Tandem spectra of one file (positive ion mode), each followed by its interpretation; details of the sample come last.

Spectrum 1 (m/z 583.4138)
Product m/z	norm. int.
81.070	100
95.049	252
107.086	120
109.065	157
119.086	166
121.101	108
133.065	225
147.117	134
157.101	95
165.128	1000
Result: Composition C40H55O3+; not identified further. Another ion of the same compound would help confirm this. Eluted at 10.3 min.
Peak formulas, by exact mass: 165.128: C11H17O+ | 157.101: C12H13+ | 147.117: C11H15+ | 133.065: C9H9O+ | 121.101: C9H13+ | 119.086: C9H11+ | 109.065: C7H9O+ | 107.086: C8H11+ | 95.049: C6H7O+ | 81.070: C6H9+

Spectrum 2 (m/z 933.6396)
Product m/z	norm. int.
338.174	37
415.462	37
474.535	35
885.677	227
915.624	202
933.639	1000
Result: No confident match or formula. Eluted at 11.7 min.

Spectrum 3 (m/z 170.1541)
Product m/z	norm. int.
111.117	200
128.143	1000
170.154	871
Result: Ion C10H20NO+, likely [M+H]+ of C10H19NO; structure open. Eluted at 12.0 min.
Peak formulas, by exact mass: 170.154: precursor | 128.143: C8H18N+ (loss of C2H2O) | 111.117: C8H15+ (loss of C2H5NO)

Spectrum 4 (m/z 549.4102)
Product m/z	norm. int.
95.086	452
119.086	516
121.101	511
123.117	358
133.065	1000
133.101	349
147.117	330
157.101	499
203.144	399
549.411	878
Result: Ion formula probably C40H53O+. Likely class: Prenol lipids. Eluted at 10.5 min.
Peak formulas, by exact mass: 549.411: precursor | 203.144: C14H19O+ | 157.101: C12H13+ | 147.117: C11H15+ | 133.101: C10H13+ | 133.065: C9H9O+ | 123.117: C9H15+ | 121.101: C9H13+ | 119.086: C9H11+ | 95.086: C7H11+

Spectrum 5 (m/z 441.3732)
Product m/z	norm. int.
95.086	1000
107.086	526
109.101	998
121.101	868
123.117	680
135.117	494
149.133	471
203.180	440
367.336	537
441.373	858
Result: Composition C30H49O2+; not identified further. Likely class: Prenol lipids. Eluted at 10.9 min.
Peak formulas, by exact mass: 441.373: precursor | 367.336: C27H43+ (loss of C3H6O2) | 203.180: C15H23+ | 149.133: C11H17+ | 135.117: C10H15+ | 123.117: C9H15+ | 121.101: C9H13+ | 109.101: C8H13+ | 107.086: C8H11+ | 95.086: C7H11+

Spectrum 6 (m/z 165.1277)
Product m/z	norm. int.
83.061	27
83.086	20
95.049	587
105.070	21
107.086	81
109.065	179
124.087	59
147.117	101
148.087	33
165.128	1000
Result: Composition C11H17O+; not identified further. Eluted at 10.6 min.
Peak formulas, by exact mass: 165.128: precursor | 147.117: C11H15+ (loss of H2O) | 109.065: C7H9O+ (loss of C4H8) | 107.086: C8H11+ (loss of C3H6O) | 95.049: C6H7O+ (loss of C5H10)

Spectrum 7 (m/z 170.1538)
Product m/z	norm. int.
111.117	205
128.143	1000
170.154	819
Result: Ion C10H20NO+, likely [M+H]+ of C10H19NO; structure open. Eluted at 13.1 min.
Peak formulas, by exact mass: 170.154: precursor | 128.143: C8H18N+ (loss of C2H2O) | 111.117: C8H15+ (loss of C2H5NO)

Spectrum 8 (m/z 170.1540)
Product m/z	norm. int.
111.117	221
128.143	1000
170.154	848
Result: Ion C10H20NO+, likely [M+H]+ of C10H19NO; structure open. Eluted at 13.0 min.
Peak formulas, by exact mass: 170.154: precursor | 128.143: C8H18N+ (loss of C2H2O) | 111.117: C8H15+ (loss of C2H5NO)

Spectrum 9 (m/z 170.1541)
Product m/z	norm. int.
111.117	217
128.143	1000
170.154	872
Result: Ion C10H20NO+, likely [M+H]+ of C10H19NO; structure open. Eluted at 12.6 min.
Chance of each structure for C10H19NO [M+H]+: N-oct-7-enylacetamide, C=CCCCCCCNC(C)=O 0.30 | none of these 0.70
Peak formulas, by exact mass: 170.154: precursor | 128.143: C8H18N+ (loss of C2H2O) | 111.117: C8H15+ (loss of C2H5NO)

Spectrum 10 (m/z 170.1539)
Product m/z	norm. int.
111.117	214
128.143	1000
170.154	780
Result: Ion C10H20NO+, likely [M+H]+ of C10H19NO; structure open. Eluted at 12.8 min.
Peak formulas, by exact mass: 170.154: precursor | 128.143: C8H18N+ (loss of C2H2O) | 111.117: C8H15+ (loss of C2H5NO)

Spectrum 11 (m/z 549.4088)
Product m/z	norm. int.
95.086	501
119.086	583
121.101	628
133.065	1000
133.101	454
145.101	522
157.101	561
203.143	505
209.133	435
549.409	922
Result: Ion formula probably C40H53O+. Likely class: Prenol lipids. Eluted at 10.6 min.
Peak formulas, by exact mass: 549.409: precursor | 209.133: C16H17+ | 203.143: C14H19O+ | 157.101: C12H13+ | 145.101: C11H13+ | 133.101: C10H13+ | 133.065: C9H9O+ | 121.101: C9H13+ | 119.086: C9H11+ | 95.086: C7H11+

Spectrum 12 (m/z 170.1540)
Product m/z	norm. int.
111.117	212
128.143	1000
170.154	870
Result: Ion C10H20NO+, likely [M+H]+ of C10H19NO; structure open. Eluted at 12.3 min.
Peak formulas, by exact mass: 170.154: precursor | 128.143: C8H18N+ (loss of C2H2O) | 111.117: C8H15+ (loss of C2H5NO)

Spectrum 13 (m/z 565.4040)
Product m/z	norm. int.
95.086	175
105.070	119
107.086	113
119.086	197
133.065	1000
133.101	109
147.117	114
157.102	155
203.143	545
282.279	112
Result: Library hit: Canthaxanthin (Euglenanone); C40H52O2; [M+H]+; CC(C=CC=C(C)C=CC1=C(C)C(=O)CCC1(C)C)=CC=CC=C(C)C=CC=C(C)C=CC1=C(C)C(=O)CCC1(C)C. Belongs to Lipids and lipid-like molecules > Prenol lipids. Eluted at 10.1 min.
Peak formulas, by exact mass: 203.143: C14H19O+ from *C=C(C)C=CC1=C(C)C(=O)CCC1(C)C | 157.102: C12H13+ | 147.117: C11H15+ | 133.101: C10H13+ | 133.065: C9H9O+ | 119.086: C9H11+ | 107.086: C8H11+ | 105.070: C8H9+ | 95.086: C7H11+

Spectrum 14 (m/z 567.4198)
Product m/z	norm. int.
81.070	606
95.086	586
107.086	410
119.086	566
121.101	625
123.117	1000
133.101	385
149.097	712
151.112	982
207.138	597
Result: Composition C40H55O2+; not identified further. Likely class: Prenol lipids. Eluted at 10.9 min.
Peak formulas, by exact mass: 207.138: C13H19O2+ | 151.112: C10H15O+ | 149.097: C10H13O+ | 133.101: C10H13+ | 123.117: C9H15+ | 121.101: C9H13+ | 119.086: C9H11+ | 107.086: C8H11+ | 95.086: C7H11+ | 81.070: C6H9+

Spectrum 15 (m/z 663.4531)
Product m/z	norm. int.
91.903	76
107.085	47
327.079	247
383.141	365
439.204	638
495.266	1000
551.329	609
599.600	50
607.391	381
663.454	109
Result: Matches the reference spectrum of Tris(2,4-di-tert-butylphenyl)phosphate. Formula C42H63O4P, ion [M+H]+, structure CC(C)(C)c1ccc(OP(=O)(Oc2ccc(C(C)(C)C)cc2C(C)(C)C)Oc2ccc(C(C)(C)C)cc2C(C)(C)C)c(C(C)(C)C)c1. Belongs to Organic phosphoric acids and derivatives. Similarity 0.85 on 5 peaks. Eluted at 11.9 min.
Peak formulas, by exact mass: 663.454: precursor | 607.391: C38H56O4P+ (loss of C4H8) | 551.329: C34H48O4P+ | 495.266: C30H40O4P+ | 439.204: C26H32O4P+ | 383.141: C22H24O4P+

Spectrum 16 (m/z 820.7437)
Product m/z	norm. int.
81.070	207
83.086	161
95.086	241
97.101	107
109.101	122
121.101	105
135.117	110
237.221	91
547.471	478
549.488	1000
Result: [M+NH4]+ of TG 48:2, C51H94O6 (rule-based lipid annotation). Eluted at 13.1 min.
Peak formulas, by exact mass: 549.488: C35H65O4+ | 547.471: C35H63O4+ | 237.221: C16H29O+ | 135.117: C10H15+ | 121.101: C9H13+ | 109.101: C8H13+ | 97.101: C7H13+ | 95.086: C7H11+ | 83.086: C6H11+ | 81.070: C6H9+

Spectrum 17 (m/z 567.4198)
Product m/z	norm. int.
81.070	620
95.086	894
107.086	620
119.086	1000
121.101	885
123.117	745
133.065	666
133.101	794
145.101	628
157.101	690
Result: Composition C40H55O2+; not identified further. Likely class: Prenol lipids. Eluted at 10.7 min.
Peak formulas, by exact mass: 157.101: C12H13+ | 145.101: C11H13+ | 133.101: C10H13+ | 133.065: C9H9O+ | 123.117: C9H15+ | 121.101: C9H13+ | 119.086: C9H11+ | 107.086: C8H11+ | 95.086: C7H11+ | 81.070: C6H9+

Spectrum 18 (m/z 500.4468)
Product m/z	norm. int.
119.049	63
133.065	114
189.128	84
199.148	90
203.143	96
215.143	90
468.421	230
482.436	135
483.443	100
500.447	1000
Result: Ion formula probably C33H58NO2+. Eluted at 10.3 min.
Peak formulas, by exact mass: 500.447: precursor | 483.443: C33H57NO+• | 482.436: C33H56NO+ (loss of H2O) | 468.421: C32H54NO+ (loss of CH4O) | 215.143: C15H19O+ | 203.143: C14H19O+ | 199.148: C15H19+ | 189.128: C13H17O+ | 133.065: C9H9O+ | 119.049: C8H7O+

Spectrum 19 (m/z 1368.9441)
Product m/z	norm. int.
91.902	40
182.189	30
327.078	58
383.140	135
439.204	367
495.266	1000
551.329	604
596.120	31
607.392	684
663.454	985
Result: No confident match or formula. Eluted at 11.8 min.

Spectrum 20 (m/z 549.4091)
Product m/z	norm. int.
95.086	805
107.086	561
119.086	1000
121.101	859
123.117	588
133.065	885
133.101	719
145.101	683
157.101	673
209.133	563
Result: Ion formula probably C40H53O+. Likely class: Prenol lipids. Eluted at 10.7 min.
Peak formulas, by exact mass: 209.133: C16H17+ | 157.101: C12H13+ | 145.101: C11H13+ | 133.101: C10H13+ | 133.065: C9H9O+ | 123.117: C9H15+ | 121.101: C9H13+ | 119.086: C9H11+ | 107.086: C8H11+ | 95.086: C7H11+

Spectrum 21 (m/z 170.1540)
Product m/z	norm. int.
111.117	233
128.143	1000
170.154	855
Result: Ion C10H20NO+, likely [M+H]+ of C10H19NO; structure open. Eluted at 12.7 min.
Chance of each structure for C10H19NO [M+H]+: N-oct-7-enylacetamide, C=CCCCCCCNC(C)=O 0.30 | none of these 0.70
Peak formulas, by exact mass: 170.154: precursor | 128.143: C8H18N+ (loss of C2H2O) | 111.117: C8H15+ (loss of C2H5NO)

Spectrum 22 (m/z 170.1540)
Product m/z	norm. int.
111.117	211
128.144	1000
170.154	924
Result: Ion C10H20NO+, likely [M+H]+ of C10H19NO; structure open. Eluted at 11.2 min.
Chance of each structure for C10H19NO [M+H]+: 1-(azonan-1-yl)ethanone, CC(=O)N1CCCCCCCC1 0.12 | none of these 0.88
Peak formulas, by exact mass: 170.154: precursor | 128.144: C8H18N+ (loss of C2H2O) | 111.117: C8H15+ (loss of C2H5NO)

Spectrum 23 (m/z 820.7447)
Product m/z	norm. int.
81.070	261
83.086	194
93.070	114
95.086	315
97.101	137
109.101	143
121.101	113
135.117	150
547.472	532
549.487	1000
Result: Ion C51H98NO6+, likely [M+NH4]+ of C51H94O6; structure open. Likely class: Glycerolipids. Eluted at 13.0 min.
Peak formulas, by exact mass: 549.487: C35H65O4+ | 547.472: C35H63O4+ | 135.117: C10H15+ | 121.101: C9H13+ | 109.101: C8H13+ | 97.101: C7H13+ | 95.086: C7H11+ | 93.070: C7H9+ | 83.086: C6H11+ | 81.070: C6H9+

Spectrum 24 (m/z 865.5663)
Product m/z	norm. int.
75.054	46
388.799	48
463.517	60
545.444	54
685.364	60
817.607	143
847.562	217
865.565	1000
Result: No confident match or formula. Eluted at 12.6 min.

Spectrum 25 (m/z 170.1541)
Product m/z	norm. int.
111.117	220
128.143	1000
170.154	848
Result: Ion C10H20NO+, likely [M+H]+ of C10H19NO; structure open. Eluted at 12.9 min.
Peak formulas, by exact mass: 170.154: precursor | 128.143: C8H18N+ (loss of C2H2O) | 111.117: C8H15+ (loss of C2H5NO)

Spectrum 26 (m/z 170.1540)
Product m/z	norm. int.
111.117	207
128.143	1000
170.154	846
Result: Ion C10H20NO+, likely [M+H]+ of C10H19NO; structure open. Eluted at 12.4 min.
Chance of each structure for C10H19NO [M+H]+: N-oct-7-enylacetamide, C=CCCCCCCNC(C)=O 0.30 | none of these 0.70
Peak formulas, by exact mass: 170.154: precursor | 128.143: C8H18N+ (loss of C2H2O) | 111.117: C8H15+ (loss of C2H5NO)

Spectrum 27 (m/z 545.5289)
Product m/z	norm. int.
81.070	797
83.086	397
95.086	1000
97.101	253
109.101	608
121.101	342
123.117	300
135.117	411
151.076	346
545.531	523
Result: Ion formula probably C37H69O2+. Eluted at 10.2 min.
Peak formulas, by exact mass: 545.531: precursor | 151.076: C9H11O2+ | 135.117: C10H15+ | 123.117: C9H15+ | 121.101: C9H13+ | 109.101: C8H13+ | 97.101: C7H13+ | 95.086: C7H11+ | 83.086: C6H11+ | 81.070: C6H9+

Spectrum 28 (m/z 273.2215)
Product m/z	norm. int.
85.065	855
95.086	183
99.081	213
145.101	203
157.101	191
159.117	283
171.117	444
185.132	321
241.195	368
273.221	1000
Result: Composition C19H29O+; not identified further. Eluted at 10.3 min.
Peak formulas, by exact mass: 273.221: precursor | 241.195: C18H25+ (loss of CH4O) | 185.132: C14H17+ (loss of C5H12O) | 171.117: C13H15+ | 159.117: C12H15+ | 157.101: C12H13+ | 145.101: C11H13+ | 99.081: C6H11O+ | 95.086: C7H11+ | 85.065: C5H9O+

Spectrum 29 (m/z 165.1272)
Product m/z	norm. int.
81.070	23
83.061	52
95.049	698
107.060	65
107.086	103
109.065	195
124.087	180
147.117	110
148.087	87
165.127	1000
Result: Composition C11H17O+; not identified further. Eluted at 10.1 min.
Peak formulas, by exact mass: 165.127: precursor | 147.117: C11H15+ (loss of H2O) | 109.065: C7H9O+ (loss of C4H8) | 107.086: C8H11+ (loss of C3H6O) | 95.049: C6H7O+ (loss of C5H10)

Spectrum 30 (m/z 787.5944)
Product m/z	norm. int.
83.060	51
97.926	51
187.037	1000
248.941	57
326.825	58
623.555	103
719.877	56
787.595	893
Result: No annotation. Eluted at 13.1 min.

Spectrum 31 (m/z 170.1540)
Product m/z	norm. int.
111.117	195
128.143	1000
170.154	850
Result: Ion C10H20NO+, likely [M+H]+ of C10H19NO; structure open. Eluted at 12.5 min.
Peak formulas, by exact mass: 170.154: precursor | 128.143: C8H18N+ (loss of C2H2O) | 111.117: C8H15+ (loss of C2H5NO)

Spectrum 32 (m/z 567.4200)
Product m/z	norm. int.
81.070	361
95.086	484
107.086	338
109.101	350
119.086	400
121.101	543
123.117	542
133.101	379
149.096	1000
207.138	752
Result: Composition C40H55O2+; not identified further. Likely class: Prenol lipids. Eluted at 10.8 min.
Peak formulas, by exact mass: 207.138: C13H19O2+ | 149.096: C10H13O+ | 133.101: C10H13+ | 123.117: C9H15+ | 121.101: C9H13+ | 119.086: C9H11+ | 109.101: C8H13+ | 107.086: C8H11+ | 95.086: C7H11+ | 81.070: C6H9+

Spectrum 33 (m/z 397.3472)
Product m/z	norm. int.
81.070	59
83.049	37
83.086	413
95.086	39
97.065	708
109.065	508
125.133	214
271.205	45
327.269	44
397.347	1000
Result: Ion C28H45O+, likely [M+H]+ of C28H44O; structure open. Likely class: Steroids and steroid derivatives. Eluted at 10.6 min.
Chance of each structure for C28H44O [M+H]+: CC(C)C(C)C=CC(C)C1CCC2C3CCC4=CC(=O)CCC4(C)C3CCC12C 0.45 | CCC(C=CCC1CCC2C3CCC4=CC(=O)CCC4(C)C3CCC12C)C(C)C 0.07 | CC(C)=CCCC(C)(C)C1CCC2C3CCC4=CC(=O)CCC4(C)C3CCC21C 0.04 | none of these 0.44
Peak formulas, by exact mass: 397.347: precursor | 327.269: C23H35O+ (loss of C5H10) | 271.205: C19H27O+ | 125.133: C9H17+ | 109.065: C7H9O+ | 97.065: C6H9O+ | 95.086: C7H11+ | 83.086: C6H11+ | 83.049: C5H7O+ | 81.070: C6H9+

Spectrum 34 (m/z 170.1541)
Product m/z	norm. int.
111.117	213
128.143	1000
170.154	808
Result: Ion C10H20NO+, likely [M+H]+ of C10H19NO; structure open. Eluted at 12.2 min.
Peak formulas, by exact mass: 170.154: precursor | 128.143: C8H18N+ (loss of C2H2O) | 111.117: C8H15+ (loss of C2H5NO)

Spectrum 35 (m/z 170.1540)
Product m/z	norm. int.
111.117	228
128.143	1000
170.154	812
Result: Ion C10H20NO+, likely [M+H]+ of C10H19NO; structure open. Eluted at 12.1 min.
Peak formulas, by exact mass: 170.154: precursor | 128.143: C8H18N+ (loss of C2H2O) | 111.117: C8H15+ (loss of C2H5NO)

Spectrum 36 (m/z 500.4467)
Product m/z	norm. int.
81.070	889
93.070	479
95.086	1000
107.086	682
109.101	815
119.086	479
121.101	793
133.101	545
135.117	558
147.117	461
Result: Ion C33H58NO2+, likely [M+NH4]+ of C33H54O2; structure open. Likely class: Prenol lipids. Eluted at 10.0 min.
Peak formulas, by exact mass: 147.117: C11H15+ | 135.117: C10H15+ | 133.101: C10H13+ | 121.101: C9H13+ | 119.086: C9H11+ | 109.101: C8H13+ | 107.086: C8H11+ | 95.086: C7H11+ | 93.070: C7H9+ | 81.070: C6H9+

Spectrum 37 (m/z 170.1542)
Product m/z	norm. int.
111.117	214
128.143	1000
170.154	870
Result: Ion C10H20NO+, likely [M+H]+ of C10H19NO; structure open. Eluted at 11.9 min.
Chance of each structure for C10H19NO [M+H]+: N-oct-7-enylacetamide, C=CCCCCCCNC(C)=O 0.30 | none of these 0.70
Peak formulas, by exact mass: 170.154: precursor | 128.143: C8H18N+ (loss of C2H2O) | 111.117: C8H15+ (loss of C2H5NO)

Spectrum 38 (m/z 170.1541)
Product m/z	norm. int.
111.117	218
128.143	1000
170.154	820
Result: Ion C10H20NO+, likely [M+H]+ of C10H19NO; structure open. Eluted at 12.5 min.
Chance of each structure for C10H19NO [M+H]+: N-oct-7-enylacetamide, C=CCCCCCCNC(C)=O 0.30 | none of these 0.70
Peak formulas, by exact mass: 170.154: precursor | 128.143: C8H18N+ (loss of C2H2O) | 111.117: C8H15+ (loss of C2H5NO)

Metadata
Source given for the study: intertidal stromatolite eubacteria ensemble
MS platform: Q Exactive
Preparation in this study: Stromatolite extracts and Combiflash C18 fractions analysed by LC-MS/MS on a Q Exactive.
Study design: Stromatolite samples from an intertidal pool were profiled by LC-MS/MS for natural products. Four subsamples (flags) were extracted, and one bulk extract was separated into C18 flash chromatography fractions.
Setting: intertidal pool
Project: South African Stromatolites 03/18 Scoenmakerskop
